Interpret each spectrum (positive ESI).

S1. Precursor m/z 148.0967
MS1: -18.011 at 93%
74.0236/84.6[C2H4NO2+ (C4H10O lost)] 84.0443/100.0[C4H6NO+ (C2H8O2 lost)] 86.0107/32.7 86.0603/35.7[C4H8NO+ (C2H6O2 lost)] 89.0482/47.0 92.1000/30.1 148.0988/35.7
What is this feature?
The ion is C6H14NO3+. RT 386 s. CE 50.

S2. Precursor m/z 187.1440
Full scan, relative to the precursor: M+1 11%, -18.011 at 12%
55.0542/8.6[C4H7+ (C5H12N2O2 lost)] 56.0494/100.0[C3H6N+ (C6H13NO2 lost)] 58.0650/62.7[C3H8N+ (C6H11NO2 lost)] 68.0494/16.4[C4H6N+ (C5H13NO2 lost)] 69.0698/31.9[C5H9+ (C4H10N2O2 lost)] 70.0650/62.6[C4H8N+ (C5H11NO2 lost)] 73.0396/11.0[C2H5N2O+ (C7H14O lost)] 74.0600/45.7[C3H8NO+ (C6H11NO lost)] 81.0699/17.3[C6H9+ (C3H10N2O2 lost)] 82.0650/15.5[C5H8N+ (C4H11NO2 lost)] 84.0443/53.2[C4H6NO+ (C5H13NO lost)] 86.0599/42.9[C4H8NO+ (C5H11NO lost)] 86.0964/64.2[C5H12N+ (C4H7NO2 lost)] 98.0962/14.1[C6H12N+ (C3H7NO2 lost)] 100.0755/17.6[C5H10NO+ (C4H9NO lost)] 101.0709/57.0[C4H9N2O+ (C5H10O lost)] 124.1119/17.0[C8H14N+ (CH5NO2 lost)] 126.0911/17.2[C7H12NO+ (C2H7NO lost)] 126.1276/18.3[C8H16N+ (CH3NO2 lost)] 142.1225/60.8[C8H16NO+ (CH3NO lost)] 143.1174/10.2[C7H15N2O+ (C2H4O lost)] 187.1434/9.9[C9H19N2O2+ precursor]
Which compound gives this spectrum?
The ion is C9H19N2O2+. May be an in-source fragment. RT 385 s. CE 50.

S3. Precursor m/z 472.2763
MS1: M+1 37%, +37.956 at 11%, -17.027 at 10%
55.0366/8.3 68.0493/12.9[C4H6N+] 70.0650/41.9[C4H8N+] 71.0686/10.3 86.0600/100.0[C4H8NO+] 86.0964/30.0[C5H12N+] 110.8679/9.3 143.0821/21.8[C6H11N2O2+] 143.1176/10.2[C7H15N2O+] 171.0768/24.1[C7H11N2O3+] 302.1729/25.9
Best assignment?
Likely formula C21H37N5O7 ([M+H]+, ion C21H38N5O7+). RT 385 s. CE 50.

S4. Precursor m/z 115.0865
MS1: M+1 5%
70.0651/100.0[C4H8N+ (CH3NO lost)] 97.0760/6.0[C5H9N2+ (H2O lost)] 115.0865/18.4[C5H11N2O+ precursor]
What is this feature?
The ion is C5H11N2O+. May be an in-source fragment. RT 387 s. CE 50.

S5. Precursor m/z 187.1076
55.0541/11.3[C4H7+ (C4H8N2O3 lost)] 56.0494/100.0[C3H6N+ (C5H9NO3 lost)] 58.0651/60.3[C3H8N+ (C5H7NO3 lost)] 69.0699/57.6[C5H9+ (C3H6N2O3 lost)] 70.0651/79.0[C4H8N+ (C4H7NO3 lost)] 73.0396/16.7[C2H5N2O+ (C6H10O2 lost)] 74.0600/72.8[C3H8NO+ (C5H7NO2 lost)] 81.0698/11.1[C6H9+ (C2H6N2O3 lost)] 82.0652/11.2[C5H8N+ (C3H7NO3 lost)] 84.0444/44.4[C4H6NO+ (C4H9NO2 lost)] 85.0889/8.2 86.0600/18.6[C4H8NO+ (C4H7NO2 lost)] 86.0964/60.1[C5H12N+ (C3H3NO3 lost)] 98.0963/19.3[C6H12N+ (C2H3NO3 lost)] 100.0758/8.9[C5H10NO+ (C3H5NO2 lost)] 101.0709/55.4[C4H9N2O+ (C4H6O2 lost)] 122.0959/8.2 124.1119/23.9 126.0913/14.2[C7H12NO+ (CH3NO2 lost)] 126.1274/15.3 142.1227/55.8 143.1178/8.5[C7H15N2O+ (CO2 lost)]
Best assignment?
The ion is C8H15N2O3+. RT 388 s. CE 50.

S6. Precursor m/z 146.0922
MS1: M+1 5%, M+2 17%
43.0178/32.2[C2H3O+ (C3H9N3O lost)] 45.0334/19.2[C2H5O+ (C3H7N3O lost)] 60.0556/30.8 69.0334/12.2[C4H5O+ (CH7N3O lost)] 83.0603/4.5[C4H7N2+ (CH5NO2 lost)] 86.0600/90.6[C4H8NO+ (CH4N2O lost)] 87.0440/100.0[C4H7O2+ (piece *CCCC(=O)O)] 104.0706/14.5[C4H10NO2+ (CH2N2 lost)] 111.0552/12.4[C5H7N2O+ (H2O + NH3 lost)] 128.0818/9.8[C5H10N3O+ (H2O lost)] 146.0924/72.6[C5H12N3O2+ precursor]
What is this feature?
C5H11N3O2, seen as [M+H]+. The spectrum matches 4-guanidinobutanoic acid, NC(N)=NCCCC(=O)O (MSI level 2). RT 384 s. CE 50.

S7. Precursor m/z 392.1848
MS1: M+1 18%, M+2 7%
56.0495/18.8[C3H6N+] 61.0107/9.5[C2H5S+] 67.8916/5.1 69.0697/11.6[C5H9+] 70.0650/10.5[C4H8N+] 84.0444/45.7[C4H6NO+] 86.0964/100.0[C5H12N+] 102.0551/17.1[C4H8NO2+] 104.0529/23.6[C4H10NS+] 129.0666/13.5[C5H9N2O2+] 133.0323/15.0[C5H9O2S+] 150.0584/15.9[C5H12NO2S+] 169.1346/5.1 170.1165/6.5[C9H16NO2+] 197.1287/11.8[C10H17N2O2+ (C6H13NO4S lost)] 215.1396/31.5[C10H19N2O3+ (C6H11NO3S lost)] 336.1087/5.9
Annotation?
Likely formula C16H29N3O6S ([M+H]+, ion C16H30N3O6S+). RT 384 s. CE 50.
Candidates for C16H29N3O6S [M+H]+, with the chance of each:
46% Glu-Ile-Met, CCC(C)C(NC(=O)C(N)CCC(=O)O)C(=O)NC(CCSC)C(=O)O
7% Glu-Leu-Met, CSCCC(NC(=O)C(CC(C)C)NC(=O)C(N)CCC(=O)O)C(=O)O
47% other

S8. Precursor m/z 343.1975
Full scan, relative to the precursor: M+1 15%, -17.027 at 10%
70.0650/100.0[C4H8N+] 72.0806/6.0[C4H10N+] 86.0964/9.1[C5H12N+] 127.0865/41.4[C6H11N2O+] 155.0815/21.4[C7H11N2O2+ (C8H16N2O3 lost)] 187.1078/5.9[C8H15N2O3+ (C7H12N2O2 lost)]
What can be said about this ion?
Likely formula C15H26N4O5 ([M+H]+, ion C15H27N4O5+). RT 389 s. CE 50.

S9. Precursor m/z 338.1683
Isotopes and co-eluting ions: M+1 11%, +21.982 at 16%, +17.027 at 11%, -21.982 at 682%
138.0524/65.8[C5H9NNaO2+] 182.8417/19.6 197.0892/58.9[C7H14N2NaO3+ (C7H11NO2 lost)] 241.1167/100.0[C9H18N2NaO4+ (C5H7NO lost)] 256.1877/20.6 284.7289/23.4 285.2699/21.6 294.1408/20.3 338.1703/64.3[C14H25N3NaO5+ precursor]
Which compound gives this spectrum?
Likely formula C14H25N3O5 ([M+Na]+, ion C14H25N3NaO5+). RT 389 s. CE 50.
Candidates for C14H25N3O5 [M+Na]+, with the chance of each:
49% Thr-Val-Pro, CC(C)C(NC(=O)C(N)C(C)O)C(=O)N1CCCC1C(=O)O
51% other

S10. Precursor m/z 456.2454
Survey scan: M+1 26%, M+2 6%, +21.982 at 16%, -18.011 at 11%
68.0494/4.2[C4H6N+] 70.0650/100.0[C4H8N+] 72.0806/5.3[C4H10N+] 84.0805/5.1[C5H10N+] 86.0600/24.9[C4H8NO+] 86.0965/9.1[C5H12N+] 127.0863/14.4[C6H11N2O+] 143.0809/13.4[C6H11N2O2+] 155.0816/7.8[C7H11N2O2+] 171.0761/16.6[C7H11N2O3+] 183.1489/16.6[C10H19N2O+] 211.1445/4.5[C11H19N2O2+] 268.1319/3.7 286.1778/4.5
Best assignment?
Likely formula C20H33N5O7 ([M+H]+, ion C20H34N5O7+). RT 389 s. CE 50.

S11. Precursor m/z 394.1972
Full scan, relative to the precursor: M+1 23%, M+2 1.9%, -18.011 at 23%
55.0543/11.7[C4H7+] 72.0807/100.0[C4H10N+] 73.0842/20.0 84.0443/40.0[C4H6NO+] 85.0479/9.0 86.0964/6.2[C5H12N+] 94.9283/4.0 102.0547/21.4[C4H8NO2+] 120.0808/58.0[C8H10N+] 121.0840/27.0 138.0914/12.4[C8H12NO+] 139.0948/4.5 156.1021/6.5[C8H14NO2+] 166.0869/12.7[C9H12NO2+] 167.0901/9.8 183.1122/23.3[C9H15N2O2+] 184.1164/20.5 201.1234/19.8[C9H17N2O3+ (C10H11NO3 lost)] 202.1268/20.5
What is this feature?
Tentative: Glu-Val-Phe (C19H27N3O6, [M+H]+), CC(C)C(NC(=O)C(N)CCC(=O)O)C(=O)NC(Cc1ccccc1)C(=O)O, or a close isomer. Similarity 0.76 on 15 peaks. RT 392 s. CE 50.

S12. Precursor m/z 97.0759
56.0495/3.8[C3H6N+ (C2H3N lost)] 68.0495/4.6[C4H6N+ (CH3N lost)] 70.0651/72.5[C4H8N+ (HCN lost)] 80.0497/2.6 97.0760/100.0[C5H9N2+ precursor]
Identity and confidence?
The ion is C5H9N2+. RT 388 s. CE 50.
Candidates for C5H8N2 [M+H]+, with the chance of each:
7% 5-ethyl-1H-imidazole, CCc1cnc[nH]1
4% 4,5-dimethyl-1H-imidazole, Cc1nc[nH]c1C
89% other

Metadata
MS platform: Thermo Orbitrap Exploris 240
Run type: pooled QC
Sample metadata: material: Bacterial cells
Title: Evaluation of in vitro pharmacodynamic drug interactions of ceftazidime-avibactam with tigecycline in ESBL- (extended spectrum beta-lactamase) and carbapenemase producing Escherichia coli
